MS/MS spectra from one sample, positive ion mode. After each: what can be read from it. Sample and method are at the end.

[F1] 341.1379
107.0861: 0.06 "C8H11+"
121.0649: 0.05 "C8H9O+"
159.1172: 0.06 "C12H15+"
165.0181: 0.81 "C8H5O4+"
166.0212: 0.04
183.0289: 1.00 "C8H7O5+"
191.0333: 0.05 "C10H7O4+"
285.0753: 0.69 "C16H13O5+ loss of C4H8"
322.2597: 0.15
341.1396: 0.38 "C20H21O5+ (precursor)"
Composition C20H21O5+; not identified further. Likely class: Flavonoids. Elutes at 5.3 min.

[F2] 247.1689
81.0701: 0.20 "C6H9+"
105.0700: 0.25 "C8H9+"
119.0856: 0.45 "C9H11+"
133.1012: 0.38 "C10H13+"
145.1012: 0.19 "C11H13+"
147.1169: 0.18 "C11H15+"
187.1482: 0.65 "C14H19+ loss of C2H4O2"
211.1483: 0.31 "C16H19+ loss of 2 H2O"
229.1589: 0.26 "C16H21O+ loss of H2O"
247.1694: 1.00 "C16H23O2+ (precursor)"
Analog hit: 7-methylidene-10-oxo-4-propan-2-ylundec-5-enoic acid | C=C(C=CC(CCC(=O)O)C(C)C)CCC(C)=O | [M+H-H2O]+ | delta +12.0000 | +C. That gives C16H23O2+. The formula is firmer than the structure. Elutes at 5.7 min.

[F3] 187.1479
81.0701: 0.03 "C6H9+"
88.0215: 0.07
93.0697: 0.04 "C7H9+ loss of C7H10"
109.0286: 0.04
117.0698: 0.04 "C9H9+ loss of C5H10"
119.0854: 0.05 "C9H11+ loss of C5H8"
131.0859: 0.22 "C10H11+ loss of C4H8"
145.1011: 0.51 "C11H13+ loss of C3H6"
159.1171: 0.24 "C12H15+ loss of C2H4"
187.1481: 1.00 "C14H19+ (precursor)"
Composition C14H19+; not identified further. Elutes at 5.5 min.

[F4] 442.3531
60.0812: 0.06 "C3H10N+"
81.0700: 0.05 "C6H9+"
83.0859: 0.05 "C6H11+"
85.0285: 1.00 "C4H5O2+"
95.0856: 0.14 "C7H11+"
107.0858: 0.06 "C8H11+"
135.1172: 0.05 "C10H15+"
144.1016: 0.12 "C7H14NO2+"
209.1322: 0.23 "C16H17+"
442.3518: 0.68 "C25H48NO5+ (precursor)"
[M+H]+ of CAR 18:1;O, C25H47NO5 (rule-based lipid annotation). The places of the oxygens and of any double bond are not determined. Elutes at 5.3 min.

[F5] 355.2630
107.0855: 0.11 "C8H11+"
145.1012: 0.59 "C11H13+"
147.1171: 0.14 "C11H15+"
149.1326: 0.23 "C11H17+"
199.1484: 0.17 "C15H19+"
213.1642: 0.11 "C16H21+"
215.1796: 0.11 "C16H23+"
309.2572: 0.92 "C23H33+ loss of CH2O2"
337.2544: 0.17
355.2630: 1.00 "C24H35O2+ (precursor)"
Composition C24H35O2+; not identified further. Likely class: Steroids and steroid derivatives. Possibly formed in the source. Elutes at 5.4 min.

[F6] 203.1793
81.0701: 0.16 "C6H9+"
93.0700: 0.13 "C7H9+"
95.0856: 0.28 "C7H11+"
107.0856: 0.26 "C8H11+ loss of C7H12"
109.1013: 0.19 "C8H13+ loss of C7H10"
121.1012: 0.20 "C9H13+ loss of C6H10"
133.1012: 0.14 "C10H13+ loss of C5H10"
147.1170: 0.32 "C11H15+ loss of C4H8"
161.1326: 0.11 "C12H17+ loss of C3H6"
203.1797: 1.00 "C15H23+ (precursor)"
Composition C15H23+; not identified further. Elutes at 5.7 min.

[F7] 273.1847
81.0699: 0.10 "C6H9+"
95.0855: 0.10 "C7H11+"
107.0855: 0.09 "C8H11+"
145.1013: 0.25 "C11H13+"
147.1170: 0.10 "C11H15+"
157.1009: 0.09 "C12H13+"
159.1170: 0.08 "C12H15+"
227.1800: 0.96 "C17H23+ loss of CH2O2"
255.1749: 0.20 "C18H23O+ loss of H2O"
273.1850: 1.00 "C18H25O2+ (precursor)"
Composition C18H25O2+; not identified further. Elutes at 5.4 min.
Ranked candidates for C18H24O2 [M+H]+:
- C=C1CCCC2(C)CC3OC(=O)C4(CC45CC5)C3CC12 5%
- C=C1CCC2C(=CCCC)C(=O)OC2C2C(=C)CCC12 4%
- O=C(O)C12CCCC1C1CCC3=CCCCC3=C1CC2 4%
- something else 87%

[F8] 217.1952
95.0854: 0.17 "C7H11+"
105.0699: 0.13 "C8H9+"
109.1011: 0.16 "C8H13+"
119.0854: 0.20 "C9H11+ loss of C7H14"
121.1011: 0.24 "C9H13+ loss of C7H12"
133.1011: 0.31 "C10H13+ loss of C6H12"
135.1168: 0.26 "C10H15+ loss of C6H10"
147.1169: 0.26 "C11H15+ loss of C5H10"
161.1325: 0.24 "C12H17+ loss of C4H8"
217.1951: 1.00 "C16H25+ (precursor)"
Composition C16H25+; not identified further. Elutes at 5.3 min.

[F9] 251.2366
67.0545: 0.33 "C5H7+"
69.0702: 0.41 "C5H9+"
81.0702: 0.85 "C6H9+"
83.0855: 0.40 "C6H11+"
95.0855: 0.89 "C7H11+"
97.1013: 0.36 "C7H13+"
109.1011: 0.47 "C8H13+"
121.1013: 0.27 "C9H13+"
135.1164: 0.26 "C10H15+"
251.2371: 1.00 "C17H31O+ (precursor)"
Composition C17H31O+; not identified further. Elutes at 6.0 min.

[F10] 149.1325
67.0545: 0.20 "C5H7+ loss of C6H10"
69.0702: 0.08 "C5H9+ loss of C6H8"
79.0545: 0.23 "C6H7+ loss of C5H10"
81.0700: 0.34 "C6H9+ loss of C5H8"
91.0544: 0.08 "C7H7+ loss of C4H10"
93.0700: 0.94 "C7H9+ loss of C4H8"
105.0700: 0.10 "C8H9+ loss of C3H8"
107.0854: 0.42 "C8H11+ loss of C3H6"
121.1012: 0.48 "C9H13+ loss of C2H4"
149.1326: 1.00 "C11H17+ (precursor)"
Composition C11H17+; not identified further. Elutes at 5.6 min.

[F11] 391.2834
107.0854: 0.18 "C8H11+"
137.0596: 0.22
145.1012: 0.63 "C11H13+"
147.1167: 0.18 "C11H15+"
149.1325: 0.20 "C11H17+"
159.1167: 0.18 "C12H15+"
309.2571: 1.00 "C23H33+ loss of CH6O4"
337.2525: 0.26 "C24H33O+ loss of 3 H2O"
355.2629: 0.67 "C24H35O2+ loss of 2 H2O"
373.2736: 0.26 "C24H37O3+ loss of H2O"
Level 2: 12-Ketolithocholic acid | C24H38O4 | [M+H]+ | CC(CCC(=O)O)C1CCC2C3CCC4CC(O)CCC4(C)C3CC(=O)C12C Stereochemistry is not determined. Class: Steroids and steroid derivatives. Elutes at 5.4 min.

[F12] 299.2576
57.0341: 0.23 "C3H5O+"
57.0704: 0.53 "C4H9+"
69.0702: 0.23 "C5H9+"
71.0858: 0.51 "C5H11+"
81.0700: 0.37 "C6H9+"
85.1014: 0.29 "C6H13+"
95.0856: 0.42 "C7H11+"
109.1012: 0.25 "C8H13+"
253.1954: 0.39
299.2579: 1.00 "C18H35O3+ (precursor)"
Composition C18H35O3+; not identified further. Likely class: Glycerolipids. Elutes at 5.7 min.

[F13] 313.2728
55.0547: 0.40 "C4H7+"
67.0545: 0.47 "C5H7+"
69.0702: 0.97 "C5H9+"
81.0700: 1.00 "C6H9+"
83.0857: 0.97 "C6H11+"
95.0855: 0.80 "C7H11+"
97.1012: 0.90 "C7H13+"
109.1011: 0.52 "C8H13+"
245.2268: 0.49 "C18H29+ loss of CH8O3"
263.2373: 0.47 "C18H31O+ loss of CH6O2"
Composition C19H37O3+; not identified further. Likely class: Fatty Acyls. Elutes at 6.0 min.

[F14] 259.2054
81.0701: 0.14 "C6H9+"
91.0543: 0.14 "C7H7+"
119.0857: 0.13 "C9H11+"
121.1010: 0.12 "C9H13+"
131.0855: 0.13 "C10H11+"
133.1011: 0.17 "C10H13+"
145.1010: 0.14 "C11H13+"
147.1172: 0.19 "C11H15+"
241.1955: 0.27 "C18H25+ loss of H2O"
259.2056: 1.00 "C18H27O+ (precursor)"
Composition C18H27O+; not identified further. Elutes at 5.8 min.

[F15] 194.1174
58.0656: 0.18 "C3H8N+"
81.0700: 0.07 "C6H9+"
93.0701: 0.04 "C7H9+"
95.0855: 0.05 "C7H11+ loss of C4H5NO2"
107.0490: 0.03 "C7H7O+ loss of C4H9NO"
133.1013: 0.08 "C10H13+ loss of CH3NO2"
135.0441: 0.59 "C8H7O2+ loss of C3H9N"
135.1167: 0.08 "C10H15+ loss of CHNO2"
175.1482: 0.06
194.1177: 1.00 "C11H16NO2+ (precursor)"
Composition C11H16NO2+; not identified further. Elutes at 5.7 min.
Ranked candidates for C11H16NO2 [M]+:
- (4-carboxyphenyl)methyl-trimethylazanium, C[N+](C)(C)Cc1ccc(C(=O)O)cc1 30%
- something else 70%

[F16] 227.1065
91.0542: 0.22 "C7H7+"
117.0698: 0.35 "C9H9+"
121.0649: 0.17 "C8H9O+"
129.0699: 0.08 "C10H9+ loss of C5H6O2"
131.0852: 0.07 "C10H11+ loss of C5H4O2"
143.0854: 0.08 "C11H11+ loss of C4H4O2"
149.0596: 0.27 "C9H9O2+ loss of C6H6"
167.0855: 0.09 "C13H11+ loss of C2H4O2"
195.0801: 0.08 "C14H11O+ loss of CH4O"
227.1067: 1.00 "C15H15O2+ (precursor)"
Composition C15H15O2+; not identified further. Elutes at 5.5 min.

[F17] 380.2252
75.0266: 0.95 "C3H7S+"
92.0529: 0.26 "C3H10NS+"
151.0753: 1.00 "C9H11O2+"
163.0756: 0.08 "C10H11O2+"
191.1066: 0.65 "C12H15O2+"
205.1235: 0.09
230.1572: 0.69 "C12H24NOS+"
242.1576: 0.11 "C13H24NOS+"
271.1694: 0.25 "C18H23O2+"
380.2209: 0.11 "C21H34NO3S+ (precursor)"
C21H34NO3S+; most likely C21H33NO3S as [M+H]+. No structure assigned. Likely class: Benzopyrans. Elutes at 5.4 min.
Ranked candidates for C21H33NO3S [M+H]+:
- CSCCNC(=O)C(C)CCCC1(C)CCc2cc(O)c(C)c(C)c2O1 (in silico) 21%
- something else 79%

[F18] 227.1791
131.0859: 0.13 "C10H11+ loss of C7H12"
143.0852: 0.10 "C11H11+ loss of C6H12"
145.1010: 0.15 "C11H13+ loss of C6H10"
157.1015: 0.18 "C12H13+ loss of C5H10"
171.1170: 0.23 "C13H15+ loss of C4H8"
183.1165: 0.10 "C14H15+ loss of C3H8"
185.1325: 0.15 "C14H17+ loss of C3H6"
209.1322: 0.10
224.1241: 0.12
227.1794: 1.00 "C17H23+ (precursor)"
Composition C17H23+; not identified further. Elutes at 5.4 min.

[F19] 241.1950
121.1013: 0.10 "C9H13+"
131.0857: 0.06 "C10H11+"
145.1012: 0.13 "C11H13+ loss of C7H12"
157.1001: 0.05
159.1172: 0.10 "C12H15+ loss of C6H10"
171.1174: 0.09 "C13H15+ loss of C5H10"
173.1321: 0.04 "C13H17+ loss of C5H8"
185.1329: 0.14 "C14H17+ loss of C4H8"
199.1480: 0.04 "C15H19+ loss of C3H6"
241.1952: 1.00 "C18H25+ (precursor)"
Composition C18H25+; not identified further. Elutes at 5.8 min.

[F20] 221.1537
93.0699: 0.17 "C7H9+"
105.0699: 0.18 "C8H9+"
107.0856: 0.36 "C8H11+"
119.0856: 0.21 "C9H11+"
159.1169: 0.18 "C12H15+ loss of C2H6O2"
161.1326: 1.00 "C12H17+ loss of C2H4O2"
175.1482: 0.21 "C13H19+ loss of CH2O2"
185.1326: 0.17 "C14H17+ loss of 2 H2O"
203.1432: 0.33 "C14H19O+ loss of H2O"
221.1538: 0.67 "C14H21O2+ (precursor)"
Composition C14H21O2+; not identified further. Elutes at 5.7 min.

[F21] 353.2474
119.0854: 0.11 "C9H11+"
145.1014: 0.10 "C11H13+"
147.1168: 0.12 "C11H15+"
157.1011: 0.07 "C12H13+"
199.1482: 0.14 "C15H19+"
211.1481: 0.14 "C16H19+"
229.1584: 0.08 "C16H21O+"
307.2422: 0.09 "C23H31+ loss of CH2O2"
335.2367: 0.32 "C24H31O+ loss of H2O"
353.2476: 1.00 "C24H33O2+ (precursor)"
Composition C24H33O2+; not identified further. Likely class: Steroids and steroid derivatives. Elutes at 5.5 min.

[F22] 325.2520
95.0854: 0.11 "C7H11+"
107.0854: 0.15 "C8H11+"
109.1012: 0.13 "C8H13+"
119.0856: 0.10 "C9H11+"
145.1010: 0.10 "C11H13+"
147.1168: 0.12 "C11H15+"
159.1170: 0.09 "C12H15+"
161.1327: 0.09 "C12H17+"
215.1795: 0.79 "C16H23+"
325.2523: 1.00 "C23H33O+ (precursor)"
Composition C23H33O+; not identified further. Elutes at 5.4 min.

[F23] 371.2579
145.1011: 0.36 "C11H13+"
147.1167: 0.99 "C11H15+"
161.1324: 0.10 "C12H17+"
165.1273: 0.10 "C11H17O+"
199.1479: 0.11 "C15H19+"
213.1636: 0.10 "C16H21+"
307.2415: 0.14 "C23H31+ loss of CH2O2 + H2O"
325.2522: 1.00 "C23H33O+ loss of CH2O2"
353.2473: 0.16 "C24H33O2+ loss of H2O"
371.2579: 0.44 "C24H35O3+ (precursor)"
Composition C24H35O3+; not identified further. Likely class: Steroids and steroid derivatives. Elutes at 5.5 min.

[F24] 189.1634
81.0701: 0.13 "C6H9+"
91.0542: 0.09 "C7H7+ loss of C7H14"
95.0855: 0.17 "C7H11+ loss of C7H10"
105.0702: 0.14 "C8H9+ loss of C6H12"
107.0856: 0.15 "C8H11+ loss of C6H10"
119.0856: 0.26 "C9H11+ loss of C5H10"
133.1012: 0.33 "C10H13+ loss of C4H8"
147.1167: 0.23 "C11H15+ loss of C3H6"
161.1330: 0.10 "C12H17+ loss of C2H4"
189.1638: 1.00 "C14H21+ (precursor)"
Composition C14H21+; not identified further. Elutes at 6.0 min.

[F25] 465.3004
95.0852: 0.49 "C7H11+"
119.0855: 0.38 "C9H11+"
133.1010: 0.36 "C10H13+"
145.1015: 0.49 "C11H13+"
157.1012: 0.37 "C12H13+"
159.1165: 0.88 "C12H15+"
173.1326: 0.37 "C13H17+"
185.1326: 0.61 "C14H17+"
187.1480: 0.36 "C14H19+"
465.3004: 1.00 "C30H41O4+ (precursor)"
Composition C30H41O4+; not identified further. Elutes at 5.4 min.

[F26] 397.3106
81.0699: 0.10 "C6H9+"
95.0854: 0.18 "C7H11+"
107.0855: 0.17 "C8H11+"
109.1012: 0.22 "C8H13+"
121.1011: 0.09 "C9H13+"
147.1168: 0.17 "C11H15+"
159.1166: 0.10 "C12H15+"
161.1325: 0.10 "C12H17+"
379.3015: 0.21
397.3088: 1.00 "C27H41O2+ (precursor)"
Composition C27H41O2+; not identified further. Elutes at 5.3 min.
Ranked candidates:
- Calcitetrol, C=C1C(=CC=C2CCCC3(C)C2CCC3C(C)CCC(O)C(C)(C)O)CC(O)CC1O as [M+H-2H2O]+ 7%
- delta7-Dafachronic acid, CC(CCCC(C)C1CCC2C3=CCC4CC(=O)CCC4(C)C3CCC21C)C(=O)O as [M+H-H2O]+ 3%
- something else 90%

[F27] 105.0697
53.0391: 0.06 "C4H5+ loss of C4H4"
64.9276: 0.02
79.0544: 0.24 "C6H7+ loss of C2H2"
95.0490: 0.05
97.0077: 0.02
103.0542: 0.16
105.0699: 1.00 "C8H9+ (precursor)"
Composition C8H9+; not identified further. Elutes at 5.4 min.

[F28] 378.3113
83.0600: 0.03 "C4H7N2+"
95.0604: 0.12 "C5H7N2+"
121.1004: 0.03 "C9H13+"
163.0589: 0.03
303.2813: 0.03
305.2949: 0.51 "C20H37N2+ loss of C2H3NO2"
317.2936: 0.03
332.3050: 0.42 "C21H38N3+ loss of CH2O2"
334.3227: 0.05 "C21H40N3+ loss of CO2"
378.3116: 1.00 "C22H40N3O2+ (precursor)"
C22H40N3O2+; most likely C22H39N3O2 as [M+H]+. No structure assigned. Likely class: Carboxylic acids and derivatives. Elutes at 5.3 min.
Ranked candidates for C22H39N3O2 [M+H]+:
- CCCCCCCCCCCCCCCC1NC(C(=O)O)Cc2[nH]cnc21 (in silico) 19%
- something else 81%

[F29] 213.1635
88.0758: 0.13
149.9405: 0.12
157.1013: 0.34 "C12H13+ loss of C4H8"
171.1170: 0.11 "C13H15+ loss of C3H6"
213.1631: 1.00 "C16H21+ (precursor)"
Composition C16H21+; not identified further. Possibly formed in the source. Elutes at 5.8 min.

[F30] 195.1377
81.0701: 0.47 "C6H9+"
93.0699: 0.30 "C7H9+"
95.0856: 0.19 "C7H11+"
107.0856: 0.20 "C8H11+ loss of C4H8O2"
133.1012: 0.11 "C10H13+ loss of C2H6O2"
135.1169: 1.00 "C10H15+ loss of C2H4O2"
149.1326: 0.14 "C11H17+ loss of CH2O2"
159.1171: 0.14 "C12H15+ loss of 2 H2O"
177.1275: 0.30 "C12H17O+ loss of H2O"
195.1382: 0.16 "C12H19O2+ (precursor)"
Composition C12H19O2+; not identified further. Elutes at 5.7 min.

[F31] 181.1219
67.0546: 0.06 "C5H7+"
81.0700: 0.06 "C6H9+"
93.0699: 0.19 "C7H9+ loss of C4H8O2"
107.0855: 0.08 "C8H11+ loss of C3H6O2"
119.0855: 0.09 "C9H11+ loss of C2H6O2"
121.1012: 1.00 "C9H13+ loss of C2H4O2"
135.1167: 0.09 "C10H15+ loss of CH2O2"
145.1013: 0.08 "C11H13+ loss of 2 H2O"
163.1118: 0.20 "C11H15O+ loss of H2O"
181.1225: 0.07 "C11H17O2+ (precursor)"
C11H17O2+; most likely C11H16O2 as [M+H]+. No structure assigned. Elutes at 5.7 min.

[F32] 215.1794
95.0856: 0.09 "C7H11+"
105.0699: 0.10 "C8H9+"
107.0856: 0.10 "C8H11+"
119.0856: 0.11 "C9H11+ loss of C7H12"
121.1012: 0.09 "C9H13+ loss of C7H10"
133.1012: 0.14 "C10H13+ loss of C6H10"
145.1013: 0.12 "C11H13+ loss of C5H10"
159.1170: 0.16 "C12H15+ loss of C4H8"
173.1326: 0.09 "C13H17+ loss of C3H6"
215.1797: 1.00 "C16H23+ (precursor)"
Composition C16H23+; not identified further. Elutes at 5.7 min.

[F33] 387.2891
81.0701: 0.26 "C6H9+"
107.0856: 0.25 "C8H11+"
133.1009: 0.29 "C10H13+"
147.1166: 0.35 "C11H15+"
159.1172: 0.58 "C12H15+"
161.1331: 0.41 "C12H17+"
173.1325: 0.27 "C13H17+"
337.2527: 0.26 "C24H33O+ loss of CH6O2"
369.2790: 1.00 "C25H37O2+ loss of H2O"
387.2905: 0.58 "C25H39O3+ (precursor)"
Composition C25H39O3+; not identified further. Likely class: Steroids and steroid derivatives. Elutes at 5.3 min.

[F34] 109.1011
55.0547: 0.07 "C4H7+ loss of C4H6"
67.0546: 1.00 "C5H7+ loss of C3H6"
69.0702: 0.03
79.0544: 0.05 "C6H7+ loss of C2H6"
81.0700: 0.27 "C6H9+ loss of C2H4"
87.0041: 0.10
107.0854: 0.03
109.1012: 0.79 "C8H13+ (precursor)"
Composition C8H13+; not identified further. Elutes at 5.3 min.

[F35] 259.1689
145.1013: 0.10 "C11H13+"
157.1014: 0.16 "C12H13+"
159.1168: 0.16 "C12H15+"
171.1166: 0.18 "C13H15+ loss of C4H8O2"
185.1326: 0.09 "C14H17+ loss of C3H6O2"
199.1481: 0.09 "C15H19+ loss of C2H4O2"
213.1638: 1.00 "C16H21+ loss of CH2O2"
215.1187: 0.13
224.1246: 0.33
259.1689: 0.52 "C17H23O2+ (precursor)"
Composition C17H23O2+; not identified further. Elutes at 5.4 min.
Ranked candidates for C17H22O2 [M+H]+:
- C=C1CCC2C(OC(=O)C23CC3C)C2C(=C)CCC12 10%
- something else 90%

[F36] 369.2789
81.0701: 0.19 "C6H9+"
133.1012: 0.25 "C10H13+"
145.1017: 0.18 "C11H13+"
147.1171: 0.24 "C11H15+"
159.1170: 0.33 "C12H15+"
161.1322: 0.25 "C12H17+"
173.1327: 0.24 "C13H17+"
213.1640: 0.22 "C16H21+"
337.2522: 0.17 "C24H33O+ loss of CH4O"
369.2795: 1.00 "C25H37O2+ (precursor)"
C25H37O2+; most likely C25H40O4 as [M+H-2H2O]+. No structure assigned. Likely class: Steroids and steroid derivatives. Elutes at 5.5 min.

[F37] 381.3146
81.0703: 0.10 "C6H9+"
95.0852: 0.12 "C7H11+"
107.0859: 0.12 "C8H11+"
109.1011: 0.29 "C8H13+"
119.0850: 0.11 "C9H11+"
159.1167: 0.12 "C12H15+"
173.1326: 0.13 "C13H17+"
255.2112: 0.10 "C19H27+"
363.3038: 0.11 "C27H39+ loss of H2O"
381.3156: 1.00 "C27H41O+ (precursor)"
Composition C27H41O+; not identified further. Elutes at 5.8 min.

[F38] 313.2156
53.0625: 0.05
64.9474: 0.06
67.0547: 0.06 "C5H7+"
69.0704: 0.05 "C5H9+"
119.0855: 0.15 "C9H11+"
121.1012: 0.08 "C9H13+"
157.1017: 0.09 "C12H13+"
171.1167: 0.32 "C13H15+"
185.0963: 0.32 "C13H13O+"
313.2157: 1.00 "C21H29O2+ (precursor)"
Ion formula probably C21H29O2+. Elutes at 5.8 min.

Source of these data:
Sample origin: Mus musculus
Acquired on: Q Exactive
This injection: social defeat: SD; material: feces; setting: chronic disruption of rhythms; method: C18 reverse phase, positive mode, Q Exactive; strain: C57BL/6N; treatment: heat-killed Mycobacterium vaccae immunization (vs vehicle); latitude and longitude as deposited: 40.10 N, 107.25 W; time: day -1
Study: ONR Primary - Stool
Tags: GNPS, stool, sleep, metabolomics
MassIVE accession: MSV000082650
